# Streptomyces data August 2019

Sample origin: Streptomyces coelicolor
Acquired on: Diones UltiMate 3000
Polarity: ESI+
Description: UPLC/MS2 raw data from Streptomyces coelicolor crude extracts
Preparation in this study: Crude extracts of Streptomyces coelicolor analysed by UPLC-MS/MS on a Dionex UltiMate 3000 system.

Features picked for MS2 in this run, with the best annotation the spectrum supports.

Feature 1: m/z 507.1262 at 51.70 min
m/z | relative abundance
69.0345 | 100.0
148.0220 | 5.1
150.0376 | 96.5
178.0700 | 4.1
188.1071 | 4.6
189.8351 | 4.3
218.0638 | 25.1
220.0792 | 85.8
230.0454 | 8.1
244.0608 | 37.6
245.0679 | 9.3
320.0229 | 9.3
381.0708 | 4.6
No annotation.

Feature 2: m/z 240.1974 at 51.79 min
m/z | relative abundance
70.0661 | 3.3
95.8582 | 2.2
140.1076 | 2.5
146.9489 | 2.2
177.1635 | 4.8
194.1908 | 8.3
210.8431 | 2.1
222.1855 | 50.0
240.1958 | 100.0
C14H26NO2+; most likely C14H25NO2 as [M+H]+. No structure assigned. Estimated probability 0.74.
Peak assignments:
  70.0661 C4H8N+ (loss of C10H18O2)
  140.1076 C8H14NO+ (loss of C6H12O)
  177.1635 C13H21+ (loss of CH5NO2)
  194.1908 C13H24N+ (loss of CH2O2)
  222.1855 C14H24NO+ (loss of H2O)
  240.1958 C14H26NO2+ (precursor)

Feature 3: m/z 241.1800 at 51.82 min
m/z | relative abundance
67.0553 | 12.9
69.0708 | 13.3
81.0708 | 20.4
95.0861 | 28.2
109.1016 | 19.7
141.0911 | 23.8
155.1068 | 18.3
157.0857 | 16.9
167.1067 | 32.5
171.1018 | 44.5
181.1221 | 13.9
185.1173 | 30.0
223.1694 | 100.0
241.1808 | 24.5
The ion is C14H25O3+. Estimated probability 0.99.
Peak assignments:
  67.0553 C5H7+ (loss of C9H18O3)
  69.0708 C5H9+ (loss of C9H16O3)
  81.0708 C6H9+ (loss of C8H16O3)
  95.0861 C7H11+ (loss of C7H14O3)
  109.1016 C8H13+ (loss of C6H12O3)
  141.0911 C8H13O2+ (loss of C6H12O)
  155.1068 C9H15O2+ (loss of C5H10O)
  157.0857 C8H13O3+ (loss of C6H12)
  167.1067 C10H15O2+ (loss of C4H10O)
  171.1018 C9H15O3+ (loss of C5H10)
  181.1221 C11H17O2+ (loss of C3H8O)
  185.1173 C10H17O3+ (loss of C4H8)
  223.1694 C14H23O2+ (loss of H2O)
  241.1808 C14H25O3+ (precursor)

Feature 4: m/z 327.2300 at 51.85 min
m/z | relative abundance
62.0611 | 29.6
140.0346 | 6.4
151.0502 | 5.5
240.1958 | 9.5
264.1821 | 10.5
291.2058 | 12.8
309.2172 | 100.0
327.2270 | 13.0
C17H31N2O4+; most likely C17H30N2O4 as [M+H]+. No structure assigned. Estimated probability 0.86.
Peak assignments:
  62.0611 C2H8NO+
  140.0346 C6H6NO3+ (loss of C11H25NO)
  151.0502 C7H7N2O2+ (loss of C10H24O2)
  240.1958 C14H26NO2+ (loss of C3H5NO2)
  291.2058 C17H27N2O2+ (loss of 2 H2O)
  309.2172 C17H29N2O3+ (loss of H2O)
  327.2270 C17H31N2O4+ (precursor)

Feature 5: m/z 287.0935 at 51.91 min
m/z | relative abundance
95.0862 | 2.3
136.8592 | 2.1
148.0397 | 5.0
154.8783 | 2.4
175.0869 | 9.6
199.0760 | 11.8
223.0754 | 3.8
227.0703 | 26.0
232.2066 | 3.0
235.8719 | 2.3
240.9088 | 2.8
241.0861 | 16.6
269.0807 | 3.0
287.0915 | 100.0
C16H15O5+; most likely C16H14O5 as [M+H]+. No structure assigned. Estimated probability 0.92.
Chance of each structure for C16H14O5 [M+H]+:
  DNPA, CC1=C2C(=O)c3c(O)cccc3C=C2CC(CC(=O)O)O1 (43%)
  CC1OC(CC(=O)O)CC2=C1C(=O)c1ccccc1C2=O (3%)
  something else (54%)
Peak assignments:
  199.0760 C13H11O2+ (loss of C3H4O3)
  223.0754 C15H11O2+ (loss of CH2O2 + H2O)
  227.0703 C14H11O3+ (loss of C2H4O2)
  241.0861 C15H13O3+ (loss of CH2O2)
  269.0807 C16H13O4+ (loss of H2O)
  287.0915 C16H15O5+ (precursor)

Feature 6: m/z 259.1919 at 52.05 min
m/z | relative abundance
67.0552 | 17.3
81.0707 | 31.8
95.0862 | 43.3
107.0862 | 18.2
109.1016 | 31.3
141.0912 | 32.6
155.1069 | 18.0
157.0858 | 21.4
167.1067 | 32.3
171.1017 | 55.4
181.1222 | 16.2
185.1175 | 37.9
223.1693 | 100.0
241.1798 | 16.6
C14H27O4+; most likely C14H26O4 as [M+H]+. No structure assigned. Estimated probability 0.90.
Peak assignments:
  67.0552 C5H7+ (loss of C9H20O4)
  81.0707 C6H9+ (loss of C8H18O4)
  95.0862 C7H11+ (loss of C7H16O4)
  107.0862 C8H11+ (loss of C6H16O4)
  109.1016 C8H13+ (loss of C6H14O4)
  141.0912 C8H13O2+ (loss of C6H14O2)
  155.1069 C9H15O2+ (loss of C5H12O2)
  157.0858 C8H13O3+ (loss of C6H14O)
  171.1017 C9H15O3+ (loss of C5H12O)
  181.1222 C11H17O2+ (loss of C3H10O2)
  185.1175 C10H17O3+ (loss of C4H10O)
  223.1693 C14H23O2+ (loss of 2 H2O)
  241.1798 C14H25O3+ (loss of H2O)

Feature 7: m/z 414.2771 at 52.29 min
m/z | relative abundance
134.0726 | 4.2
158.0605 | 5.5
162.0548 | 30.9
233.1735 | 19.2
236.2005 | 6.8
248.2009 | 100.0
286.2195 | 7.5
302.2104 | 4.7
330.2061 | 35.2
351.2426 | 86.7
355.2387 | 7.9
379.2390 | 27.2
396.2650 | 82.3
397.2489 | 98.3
The ion is C24H36N3O3+. Estimated probability 0.99.
Peak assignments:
  158.0605 C10H8NO+
  162.0548 C9H8NO2+
  236.2005 C15H26NO+ (loss of C9H10N2O2)
  248.2009 C16H26NO+ (loss of C8H10N2O2)
  330.2061 C20H28NO3+ (loss of C4H8N2)
  351.2426 C23H31N2O+ (loss of CH5NO2)
  355.2387 C22H31N2O2+ (loss of C2H5NO)
  379.2390 C24H31N2O2+ (loss of H2O + NH3)
  396.2650 C24H34N3O2+ (loss of H2O)
  397.2489 C24H33N2O3+ (loss of NH3)

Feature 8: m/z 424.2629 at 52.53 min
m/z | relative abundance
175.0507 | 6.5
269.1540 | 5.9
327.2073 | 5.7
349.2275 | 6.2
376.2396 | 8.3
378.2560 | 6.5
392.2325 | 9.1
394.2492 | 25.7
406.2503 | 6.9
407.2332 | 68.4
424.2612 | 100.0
The ion is C25H34N3O3+. Estimated probability 0.99.
Peak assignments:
  175.0507 C9H7N2O2+
  269.1540 C18H21O2+ (loss of C7H13N3O)
  327.2073 C20H27N2O2+ (loss of C5H7NO)
  349.2275 C23H29N2O+ (loss of C2H5NO2)
  376.2396 C24H30N3O+ (loss of CH4O2)
  378.2560 C24H32N3O+ (loss of CH2O2)
  392.2325 C24H30N3O2+ (loss of CH4O)
  394.2492 C24H32N3O2+ (loss of CH2O)
  406.2503 C25H32N3O2+ (loss of H2O)
  407.2332 C25H31N2O3+ (loss of NH3)
  424.2612 C25H34N3O3+ (precursor)

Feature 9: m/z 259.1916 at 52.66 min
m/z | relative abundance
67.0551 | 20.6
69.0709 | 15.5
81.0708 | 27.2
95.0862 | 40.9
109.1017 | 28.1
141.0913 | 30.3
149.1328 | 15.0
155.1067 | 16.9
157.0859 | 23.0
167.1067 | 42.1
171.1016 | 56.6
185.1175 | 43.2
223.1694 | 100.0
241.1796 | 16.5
C14H27O4+; most likely C14H26O4 as [M+H]+. No structure assigned. Estimated probability 0.90.
Peak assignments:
  67.0551 C5H7+ (loss of C9H20O4)
  69.0709 C5H9+ (loss of C9H18O4)
  81.0708 C6H9+ (loss of C8H18O4)
  95.0862 C7H11+ (loss of C7H16O4)
  109.1017 C8H13+ (loss of C6H14O4)
  141.0913 C8H13O2+ (loss of C6H14O2)
  149.1328 C11H17+ (loss of C3H10O4)
  155.1067 C9H15O2+ (loss of C5H12O2)
  157.0859 C8H13O3+ (loss of C6H14O)
  171.1016 C9H15O3+ (loss of C5H12O)
  185.1175 C10H17O3+ (loss of C4H10O)
  223.1694 C14H23O2+ (loss of 2 H2O)
  241.1796 C14H25O3+ (loss of H2O)

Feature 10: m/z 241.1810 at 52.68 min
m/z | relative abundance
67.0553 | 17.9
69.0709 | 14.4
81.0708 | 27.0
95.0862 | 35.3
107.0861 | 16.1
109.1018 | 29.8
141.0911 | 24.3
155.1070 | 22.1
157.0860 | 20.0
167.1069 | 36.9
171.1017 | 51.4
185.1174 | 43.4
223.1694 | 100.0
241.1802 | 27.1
The ion is C14H25O3+. Estimated probability 0.99.
Peak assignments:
  67.0553 C5H7+ (loss of C9H18O3)
  69.0709 C5H9+ (loss of C9H16O3)
  81.0708 C6H9+ (loss of C8H16O3)
  95.0862 C7H11+ (loss of C7H14O3)
  107.0861 C8H11+ (loss of C6H14O3)
  109.1018 C8H13+ (loss of C6H12O3)
  141.0911 C8H13O2+ (loss of C6H12O)
  155.1070 C9H15O2+ (loss of C5H10O)
  157.0860 C8H13O3+ (loss of C6H12)
  167.1069 C10H15O2+ (loss of C4H10O)
  171.1017 C9H15O3+ (loss of C5H10)
  185.1174 C10H17O3+ (loss of C4H8)
  223.1694 C14H23O2+ (loss of H2O)
  241.1802 C14H25O3+ (precursor)

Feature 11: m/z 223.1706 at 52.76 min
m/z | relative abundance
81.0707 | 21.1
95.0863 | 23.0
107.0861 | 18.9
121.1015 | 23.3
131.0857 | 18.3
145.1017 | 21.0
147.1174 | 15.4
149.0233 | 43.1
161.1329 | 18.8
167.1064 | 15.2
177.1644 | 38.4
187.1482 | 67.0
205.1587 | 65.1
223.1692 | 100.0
The ion is C14H23O2+. Estimated probability 1.00.
Peak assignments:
  81.0707 C6H9+ (loss of C8H14O2)
  95.0863 C7H11+ (loss of C7H12O2)
  107.0861 C8H11+ (loss of C6H12O2)
  121.1015 C9H13+ (loss of C5H10O2)
  145.1017 C11H13+ (loss of C3H10O2)
  147.1174 C11H15+ (loss of C3H8O2)
  161.1329 C12H17+ (loss of C2H6O2)
  167.1064 C10H15O2+ (loss of C4H8)
  177.1644 C13H21+ (loss of CH2O2)
  187.1482 C14H19+ (loss of 2 H2O)
  205.1587 C14H21O+ (loss of H2O)
  223.1692 C14H23O2+ (precursor)

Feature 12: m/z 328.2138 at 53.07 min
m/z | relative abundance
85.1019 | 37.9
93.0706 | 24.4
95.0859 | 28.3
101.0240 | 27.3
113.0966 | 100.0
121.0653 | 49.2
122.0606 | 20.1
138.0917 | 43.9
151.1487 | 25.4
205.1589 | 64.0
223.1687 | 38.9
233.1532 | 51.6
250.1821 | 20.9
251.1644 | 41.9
The ion is C17H30NO5+. Estimated probability 0.97.
Peak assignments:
  85.1019 C6H13+
  93.0706 C7H9+
  95.0859 C7H11+
  101.0240 C4H5O3+
  113.0966 C7H13O+
  121.0653 C8H9O+
  122.0606 C7H8NO+
  138.0917 C8H12NO+ (loss of C9H18O4)
  151.1487 C11H19+ (loss of C6H11NO5)
  205.1589 C14H21O+ (loss of C3H9NO4)
  223.1687 C14H23O2+ (loss of C3H7NO3)
  233.1532 C15H21O2+ (loss of C2H9NO3)
  250.1821 C15H24NO2+ (loss of C2H6O3)
  251.1644 C15H23O3+ (loss of C2H7NO2)

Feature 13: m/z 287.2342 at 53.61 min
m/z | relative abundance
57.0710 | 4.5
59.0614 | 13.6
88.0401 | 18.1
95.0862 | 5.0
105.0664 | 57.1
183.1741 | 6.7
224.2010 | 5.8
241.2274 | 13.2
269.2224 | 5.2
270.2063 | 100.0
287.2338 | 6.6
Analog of Asn-C12:0 (CCCCCCCCCCCC(=O)NC(CC(N)=O)C(=O)O); mass difference -27.9949, -CO. Likely C15H30N2O3, observed as [M+H]+. The link is tentative.
Peak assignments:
  59.0614 C2H7N2+
  88.0401 C3H6NO2+ (loss of C12H25NO)
  95.0862 C7H11+ (loss of C8H20N2O3)
  105.0664 C3H9N2O2+ (loss of C12H22O)
  183.1741 C12H23O+ (loss of C3H8N2O2)
  269.2224 C15H29N2O2+ (loss of H2O)
  270.2063 C15H28NO3+ (loss of NH3)
  287.2338 C15H31N2O3+ (precursor)

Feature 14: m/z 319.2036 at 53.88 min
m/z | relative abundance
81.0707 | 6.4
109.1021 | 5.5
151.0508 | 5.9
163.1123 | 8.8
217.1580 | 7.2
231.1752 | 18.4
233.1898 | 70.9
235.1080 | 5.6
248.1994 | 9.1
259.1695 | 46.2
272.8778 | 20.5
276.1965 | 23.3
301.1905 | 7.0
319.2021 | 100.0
C18H27N2O3+; most likely C18H26N2O3 as [M+H]+. No structure assigned. Estimated probability 0.83.
Peak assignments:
  81.0707 C6H9+
  109.1021 C8H13+
  151.0508 C7H7N2O2+ (loss of C11H20O)
  163.1123 C11H15O+ (loss of C7H12N2O2)
  231.1752 C16H23O+ (loss of C2H4N2O2)
  233.1898 C16H25O+ (loss of C2H2N2O2)
  235.1080 C12H15N2O3+ (loss of C6H12)
  259.1695 C17H23O2+ (loss of CH4N2O)
  276.1965 C17H26NO2+ (loss of HNCO)
  301.1905 C18H25N2O2+ (loss of H2O)
  319.2021 C18H27N2O3+ (precursor)

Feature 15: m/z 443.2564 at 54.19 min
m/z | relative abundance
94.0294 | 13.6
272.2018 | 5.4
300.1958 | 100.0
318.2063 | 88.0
The ion is C25H35N2O5+. Estimated probability 1.00.
Peak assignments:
  94.0294 C5H4NO+
  272.2018 C18H26NO+ (loss of C7H9NO4)
  300.1958 C19H26NO2+ (loss of C6H9NO3)
  318.2063 C19H28NO3+ (loss of C6H7NO2)

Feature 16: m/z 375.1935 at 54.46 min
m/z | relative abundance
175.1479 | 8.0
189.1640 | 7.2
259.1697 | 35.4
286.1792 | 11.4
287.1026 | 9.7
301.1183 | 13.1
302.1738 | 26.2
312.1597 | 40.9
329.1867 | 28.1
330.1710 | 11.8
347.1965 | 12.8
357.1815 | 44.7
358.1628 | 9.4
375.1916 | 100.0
The ion is C20H27N2O5+. Estimated probability 0.99.
Peak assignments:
  175.1479 C13H19+
  189.1640 C14H21+ (loss of C6H6N2O5)
  259.1697 C17H23O2+ (loss of C3H4N2O3)
  287.1026 C15H15N2O4+ (loss of C5H12O)
  301.1183 C16H17N2O4+ (loss of C4H10O)
  312.1597 C19H22NO3+ (loss of CH5NO2)
  329.1867 C19H25N2O3+ (loss of CH2O2)
  330.1710 C19H24NO4+ (loss of CH3NO)
  347.1965 C19H27N2O4+ (loss of CO)
  357.1815 C20H25N2O4+ (loss of H2O)
  375.1916 C20H27N2O5+ (precursor)

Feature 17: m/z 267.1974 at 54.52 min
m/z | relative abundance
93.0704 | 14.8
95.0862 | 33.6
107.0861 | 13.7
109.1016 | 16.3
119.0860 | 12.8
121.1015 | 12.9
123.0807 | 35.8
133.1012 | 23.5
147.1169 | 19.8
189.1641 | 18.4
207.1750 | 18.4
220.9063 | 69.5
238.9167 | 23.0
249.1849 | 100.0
The ion is C16H27O3+. Estimated probability 1.00.
Peak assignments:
  93.0704 C7H9+ (loss of C9H18O3)
  95.0862 C7H11+ (loss of C9H16O3)
  107.0861 C8H11+ (loss of C8H16O3)
  109.1016 C8H13+ (loss of C8H14O3)
  119.0860 C9H11+ (loss of C7H16O3)
  121.1015 C9H13+ (loss of C7H14O3)
  123.0807 C8H11O+ (loss of C8H16O2)
  133.1012 C10H13+ (loss of C6H14O3)
  147.1169 C11H15+ (loss of C5H12O3)
  189.1641 C14H21+ (loss of C2H6O3)
  207.1750 C14H23O+ (loss of C2H4O2)
  249.1849 C16H25O2+ (loss of H2O)

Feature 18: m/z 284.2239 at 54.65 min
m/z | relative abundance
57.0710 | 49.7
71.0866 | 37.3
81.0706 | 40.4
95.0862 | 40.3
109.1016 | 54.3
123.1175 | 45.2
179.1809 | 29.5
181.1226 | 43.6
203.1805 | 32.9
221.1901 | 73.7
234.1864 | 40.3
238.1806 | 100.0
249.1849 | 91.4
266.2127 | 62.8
The ion is C16H30NO3+. Estimated probability 0.99.
Peak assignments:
  57.0710 C4H9+
  71.0866 C5H11+
  81.0706 C6H9+
  95.0862 C7H11+ (loss of C9H19NO3)
  109.1016 C8H13+ (loss of C8H17NO3)
  123.1175 C9H15+ (loss of C7H15NO3)
  179.1809 C13H23+ (loss of C3H7NO3)
  181.1226 C11H17O2+ (loss of C5H13NO)
  203.1805 C15H23+ (loss of CH7NO3)
  221.1901 C15H25O+ (loss of CH5NO2)
  234.1864 C15H24NO+ (loss of CH6O2)
  238.1806 C14H24NO2+ (loss of C2H6O)
  249.1849 C16H25O2+ (loss of H2O + NH3)
  266.2127 C16H28NO2+ (loss of H2O)

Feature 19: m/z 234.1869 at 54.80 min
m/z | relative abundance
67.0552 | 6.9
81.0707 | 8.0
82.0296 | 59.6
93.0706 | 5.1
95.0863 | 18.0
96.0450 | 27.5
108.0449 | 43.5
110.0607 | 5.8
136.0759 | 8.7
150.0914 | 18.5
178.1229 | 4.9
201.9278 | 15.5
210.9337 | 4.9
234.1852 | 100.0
The ion is C15H24NO+. Estimated probability 1.00.
Peak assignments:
  67.0552 C5H7+ (loss of C10H17NO)
  81.0707 C6H9+ (loss of C9H15NO)
  82.0296 C4H4NO+ (loss of C11H20)
  93.0706 C7H9+ (loss of C8H15NO)
  95.0863 C7H11+ (loss of C8H13NO)
  96.0450 C5H6NO+ (loss of C10H18)
  108.0449 C6H6NO+ (loss of C9H18)
  110.0607 C6H8NO+ (loss of C9H16)
  136.0759 C8H10NO+ (loss of C7H14)
  150.0914 C9H12NO+ (loss of C6H12)
  178.1229 C11H16NO+ (loss of C4H8)
  234.1852 C15H24NO+ (precursor)

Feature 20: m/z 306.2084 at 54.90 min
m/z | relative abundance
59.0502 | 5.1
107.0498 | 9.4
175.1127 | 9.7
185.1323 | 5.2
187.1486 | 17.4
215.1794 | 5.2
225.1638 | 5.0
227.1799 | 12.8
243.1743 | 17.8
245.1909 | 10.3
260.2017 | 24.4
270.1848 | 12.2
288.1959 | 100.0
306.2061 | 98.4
C18H28NO3+; most likely C18H27NO3 as [M+H]+. No structure assigned. Estimated probability 0.85.
Peak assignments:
  59.0502 C3H7O+
  107.0498 C7H7O+ (loss of C11H21NO2)
  175.1127 C12H15O+ (loss of C6H13NO2)
  185.1323 C14H17+ (loss of C4H11NO3)
  187.1486 C14H19+ (loss of C4H9NO3)
  215.1794 C16H23+ (loss of C2H5NO3)
  225.1638 C17H21+ (loss of CH7NO3)
  227.1799 C17H23+ (loss of CH5NO3)
  243.1743 C17H23O+ (loss of CH5NO2)
  245.1909 C17H25O+ (loss of CH3NO2)
  260.2017 C17H26NO+ (loss of CH2O2)
  270.1848 C18H24NO+ (loss of 2 H2O)
  288.1959 C18H26NO2+ (loss of H2O)
  306.2061 C18H28NO3+ (precursor)
